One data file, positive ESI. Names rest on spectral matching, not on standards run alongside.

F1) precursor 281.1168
"107.049","84" C7H7O+ / "133.065","29" C9H9O+ / "145.065","17" C10H9O+ / "159.081","3" / "161.060","18" C10H9O2+ / "187.075","33" C12H11O2+ loss of C6H6O / "235.112","4" C17H15O+ loss of CH2O2 / "239.106","9" C16H15O2+ loss of C2H2O / "263.106","31" C18H15O2+ loss of H2O / "281.117","100" C18H17O3+ (precursor).
Ion formula C18H17O3+; adduct and structure open. Eluted at 195 s.

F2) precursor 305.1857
"83.086","3" / "95.085","3" / "124.076","4" C7H10NO+ / "126.092","5" C7H12NO+ / "138.091","10" C8H12NO+ / "166.086","8" C9H12NO2+ / "180.102","100" C10H14NO2+ / "181.106","14" / "245.165","3" / "305.182","4".
Ion formula C17H25N2O3+; adduct and structure open. Eluted at 195 s.

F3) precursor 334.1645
"105.070","3" / "107.049","30" C7H7O+ / "133.065","57" C9H9O+ / "145.065","8" C10H9O+ / "161.060","8" C10H9O2+ / "187.076","26" C12H11O2+ / "205.086","13" C12H13O3+ / "263.106","19" C18H15O2+ loss of H9NO3 / "281.117","100" C18H17O3+ loss of 2 H2O + NH3 / "282.122","6".
Ion C18H24NO5+, likely [M+NH4]+ of C18H20O5; structure open. Eluted at 195 s.

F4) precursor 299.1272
"107.049","71" C7H7O+ (*Cc1cccc(O)c1) / "133.065","42" C9H9O+ / "145.065","23" C10H9O+ / "161.060","17" C10H9O2+ / "179.070","8" C10H11O3+ / "187.076","35" C12H11O2+ / "235.112","9" C17H15O+ loss of CH2O2 + H2O / "253.196","16" / "263.107","67" C18H15O2+ loss of 2 H2O / "281.117","100" C18H17O3+ loss of H2O.
[M+H]+ of Enterolactone (C18H18O4); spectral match. c1c(O)cccc1CC1C(=O)OCC1Cc1cccc(O)c1. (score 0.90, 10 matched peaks). Eluted at 196 s.

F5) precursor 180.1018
"56.965","7" / "97.991","4" / "110.096","3" C7H12N+ loss of C3H2O2 / "116.002","2" / "120.081","12" C8H10N+ loss of C2H4O2 / "121.089","8" C8H11N+• / "136.112","3" C9H14N+ loss of CO2 / "138.091","15" C8H12NO+ loss of C2H2O / "162.091","6" C10H12NO+ loss of H2O / "180.102","100" C10H14NO2+ (precursor).
Ion formula C10H14NO2+; adduct and structure open. Eluted at 196 s.

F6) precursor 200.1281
"55.055","7" C4H7+ / "74.097","12" C4H12N+ / "83.086","22" C6H11+ / "100.076","1" / "117.959","1" / "126.091","100" C7H12NO+ loss of C3H6O2 / "127.095","1" / "128.951","3" / "168.102","1" / "200.128","38" C10H18NO3+ (precursor).
Ion formula C10H18NO3+; adduct and structure open. Eluted at 198 s.

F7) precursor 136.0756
"53.039","5" C4H5+ loss of C4H5NO / "67.055","3" C5H7+ loss of C3H3NO / "79.054","4" C6H7+ loss of C2H3NO / "81.070","6" C6H9+ loss of C2HNO / "91.054","16" C7H7+ loss of CH3NO / "93.070","13" C7H9+ loss of HNCO / "95.086","4" / "108.081","5" C7H10N+ loss of CO / "126.055","5" / "136.076","100" C8H10NO+ (precursor).
Ion formula C8H10NO+; adduct and structure open. Eluted at 199 s.

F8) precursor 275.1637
"81.070","4" C6H9+ / "83.049","6" C5H7O+ / "97.065","14" C6H9O+ / "105.070","4" C8H9+ / "147.081","5" C10H11O+ / "193.122","4" C12H17O2+ loss of C5H6O / "217.122","7" C14H17O2+ loss of C3H6O / "229.159","22" C16H21O+ loss of CH2O2 / "230.166","6" C16H22O+• / "275.164","100" C17H23O3+ (precursor).
Ion formula C17H23O3+; adduct and structure open. Eluted at 201 s.

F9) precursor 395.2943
"67.055","6" C5H7+ / "81.070","8" C6H9+ / "105.070","9" C8H9+ / "109.101","23" C8H13+ / "145.101","7" C11H13+ / "251.179","12" C19H23+ / "264.770","6" / "269.189","6" C19H25O+ / "377.285","36" C27H37O+ loss of H2O / "395.294","100" C27H39O2+ (precursor).
Ion formula C27H39O2+; adduct and structure open. Eluted at 202 s.

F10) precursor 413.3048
"81.070","21" C6H9+ / "109.101","24" C8H13+ / "157.101","12" C12H13+ / "159.117","10" C12H15+ / "182.118","11" / "251.180","28" C19H23+ / "269.192","16" / "377.286","43" C27H37O+ loss of 2 H2O / "395.295","100" C27H39O2+ loss of H2O / "413.306","87" C27H41O3+ (precursor).
Ion formula C27H41O3+; adduct and structure open. Likely class: Steroids and steroid derivatives. Eluted at 203 s.

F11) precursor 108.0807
"53.039","2" C4H5+ loss of C3H5N / "67.054","12" C5H7+ loss of C2H3N / "79.055","10" C6H7+ loss of CH3N / "81.034","2" / "81.070","7" C6H9+ loss of HCN / "83.066","2" / "86.006","6" / "91.054","6" C7H7+ loss of NH3 / "93.057","10" C6H7N+• / "108.081","100" C7H10N+ (precursor).
Ion formula C7H10N+; adduct and structure open. Eluted at 203 s.

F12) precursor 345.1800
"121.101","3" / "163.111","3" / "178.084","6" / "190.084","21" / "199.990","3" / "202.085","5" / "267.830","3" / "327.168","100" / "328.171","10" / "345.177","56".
No confident match or formula. Eluted at 204 s.

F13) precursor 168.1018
"55.018","2" / "84.960","31" / "85.963","1" / "102.970","5" / "108.081","100" C7H10N+ loss of C2H4O2 / "109.084","3" / "120.981","1" / "143.997","1" / "150.091","6" C9H12NO+ loss of H2O / "168.102","18" C9H14NO2+ (precursor).
Ion C9H14NO2+, likely [M+H]+ of C9H13NO2; structure open. Eluted at 204 s.

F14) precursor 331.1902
"81.070","11" C6H9+ / "95.086","18" C7H11+ / "145.065","12" C10H9O+ / "145.101","12" C11H13+ / "147.081","22" C10H11O+ / "267.174","22" C19H23O+ loss of CH2O2 + H2O / "285.185","28" C19H25O2+ loss of CH2O2 / "313.180","22" C20H25O3+ loss of H2O / "313.215","16" / "331.191","100" C20H27O4+ (precursor).
Ion formula C20H27O4+; adduct and structure open. Eluted at 208 s.

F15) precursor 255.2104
"107.086","9" C8H11+ / "121.101","4" C9H13+ / "131.085","5" C10H11+ / "135.117","5" C10H15+ / "145.101","14" C11H13+ / "147.117","10" C11H15+ / "159.117","15" C12H15+ loss of C7H12 / "173.132","10" C13H17+ loss of C6H10 / "232.928","14" / "255.211","100" C19H27+ (precursor).
Ion formula C19H27+; adduct and structure open. Eluted at 210 s.
Chance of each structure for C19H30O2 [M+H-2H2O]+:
- CC12C=CCC1C1C(O)CC3CC(O)CCC3(C)C1CC2 (0.08)
- CC12C=CC3C(CCC4CC(O)CCC43C)C1CCC2O (0.05)
- Cetadiol, CC12CCC3C(CC=C4CC(O)CCC43C)C1CC(O)C2 (0.03)
- not listed (0.84)

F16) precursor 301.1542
"124.076","12" C7H10NO+ / "130.065","6" C9H8N+ / "136.076","5" C8H10NO+ / "148.076","100" C9H10NO+ / "149.080","4" / "161.133","4" / "241.097","18" C14H13N2O2+ loss of C3H8O / "255.113","17" C15H15N2O2+ loss of C2H6O / "255.175","4" / "273.160","13" C16H21N2O2+ loss of CO.
Ion formula C17H21N2O3+; adduct and structure open. Eluted at 211 s.

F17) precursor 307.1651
"122.060","42" C7H8NO+ / "138.092","53" C8H12NO+ / "140.107","21" C8H14NO+ / "150.055","60" C8H8NO2+ / "164.071","30" C9H10NO2+ / "230.118","24" C14H16NO2+ loss of C2H7NO2 / "244.134","31" C15H18NO2+ loss of CH5NO2 / "272.128","63" C16H18NO3+ loss of H2O + NH3 / "289.155","100" C16H21N2O3+ loss of H2O / "290.136","16".
Ion formula C16H23N2O4+; adduct and structure open. Eluted at 211 s.

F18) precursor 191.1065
"93.070","10" C7H9+ loss of C5H6O2 / "107.085","8" C8H11+ loss of C4H4O2 / "119.086","11" C9H11+ loss of C3H4O2 / "121.101","13" C9H13+ loss of C3H2O2 / "131.086","31" C10H11+ loss of C2H4O2 / "135.116","9" C10H15+ loss of C2O2 / "145.101","35" C11H13+ loss of CH2O2 / "163.112","52" C11H15O+ loss of CO / "173.096","41" C12H13O+ loss of H2O / "191.107","100" C12H15O2+ (precursor).
Ion formula C12H15O2+; adduct and structure open. Eluted at 212 s.

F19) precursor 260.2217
"69.070","5" C5H9+ / "81.070","10" C6H9+ / "83.085","8" C6H11+ / "93.070","5" C7H9+ / "95.086","10" C7H11+ / "109.101","8" C8H13+ / "215.179","6" / "224.201","92" C14H26NO+ loss of 2 H2O / "242.212","100" C14H28NO2+ loss of H2O / "260.221","58" C14H30NO3+ (precursor).
Ion C14H30NO3+, likely [M+H]+ of C14H29NO3; structure open. Eluted at 212 s.

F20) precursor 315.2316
"81.070","13" C6H9+ / "105.070","11" C8H9+ / "107.049","60" C7H7O+ / "123.045","24" C7H7O2+ / "147.117","62" C11H15+ / "149.060","100" C9H9O2+ / "269.192","27" / "279.102","11" / "297.220","15" C21H29O+ loss of H2O / "315.233","68" C21H31O2+ (precursor).
Ion formula C21H31O2+; adduct and structure open. Eluted at 213 s.
Chance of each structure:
- Alfaxalone, CC(=O)C1CCC2C3CCC4CC(O)CCC4(C)C3C(=O)CC12C as [M+H-H2O]+ (0.07)
- 16-Dehydropregnenolone, CC(=O)C1=CCC2C3CC=C4CC(O)CCC4(C)C3CCC12C as [M+H]+ (0.06)
- 17alpha-hydroxypregnenolone, CC(=O)C1(O)CCC2C3CC=C4CC(O)CCC4(C)C3CCC21C as [M+H-H2O]+ (0.04)
- not listed (0.83)

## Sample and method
Organism: Rattus norvegicus
Acquired on: Q Exactive
Preparation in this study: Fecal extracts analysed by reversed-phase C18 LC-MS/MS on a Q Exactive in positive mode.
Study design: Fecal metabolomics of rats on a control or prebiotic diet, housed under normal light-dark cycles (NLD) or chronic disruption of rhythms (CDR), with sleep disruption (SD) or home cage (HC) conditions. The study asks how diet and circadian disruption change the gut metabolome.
Treatment: control diet
Setting: normal light-dark cycle
Material: feces
Title: ONR Primary - Rat - fecal
